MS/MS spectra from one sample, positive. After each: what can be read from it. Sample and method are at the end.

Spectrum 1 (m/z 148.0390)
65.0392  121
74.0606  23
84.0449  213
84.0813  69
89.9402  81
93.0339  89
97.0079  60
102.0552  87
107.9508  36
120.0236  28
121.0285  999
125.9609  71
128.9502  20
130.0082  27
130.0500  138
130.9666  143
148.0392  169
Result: Composition C8H6NO2+; not identified further. Elutes at 2.5 min. CE 30.
Peak formulas, by exact mass: 65.0392: C5H5+ (loss of C3HNO2); 93.0339: C6H5O+ (loss of C2HNO); 121.0285: C7H5O2+ (loss of HCN); 148.0392: C8H6NO2+ (precursor)

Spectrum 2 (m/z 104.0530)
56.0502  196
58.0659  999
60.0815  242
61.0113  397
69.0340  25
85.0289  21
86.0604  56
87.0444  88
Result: Composition C4H10NS+; not identified further. May be an in-source fragment. Elutes at 2.5 min. CE 30.
Peak formulas, by exact mass: 56.0502: C3H6N+ (loss of CH4S); 58.0659: C3H8N+ (loss of CH2S); 60.0815: C3H10N+ (loss of CS); 61.0113: C2H5S+ (loss of C2H5N)

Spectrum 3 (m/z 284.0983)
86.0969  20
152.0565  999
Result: Ion C10H14N5O5+, likely [M+H]+ of C10H13N5O5; structure open. Elutes at 2.6 min. CE 30.
Peak formulas, by exact mass: 152.0565: C5H6N5O+ (loss of C5H8O4)
Ranked candidates for C10H13N5O5 [M+H]+: 0.13 Guanosine, Nc1nc2c(ncn2C2OC(CO)C(O)C2O)c(=O)[nH]1; 0.05 Nc1c2ncn(C3OC(CO)C(O)C3O)c2nc[n+]1[O-]; 0.82 something else

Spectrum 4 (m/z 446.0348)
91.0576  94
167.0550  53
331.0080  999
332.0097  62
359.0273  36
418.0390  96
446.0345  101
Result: No annotation. Elutes at 2.6 min. CE 30.

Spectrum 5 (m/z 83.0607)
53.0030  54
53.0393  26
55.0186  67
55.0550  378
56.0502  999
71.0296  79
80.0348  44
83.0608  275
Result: Ion C4H7N2+, likely [M+H]+ of C4H6N2; structure open. Elutes at 2.6 min. CE 30.
Peak formulas, by exact mass: 56.0502: C3H6N+ (loss of HCN); 83.0608: C4H7N2+ (precursor)
Ranked candidates for C4H6N2 [M+H]+: 0.48 Fomepizole, Cc1cn[nH]c1; 0.06 4-methylimidazole, Cc1cnc[nH]1; 0.46 something else

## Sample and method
Organism: Mus musculus
Acquired on: Thermo Q Exactive Orbitrap
Material: kidney
Method: positive mode
Treatment: unilateral ischemia-reperfusion (UIR)
Time: day 21 after surgery
Strain: C57BL/6
Run details: surgery: UIR
Project: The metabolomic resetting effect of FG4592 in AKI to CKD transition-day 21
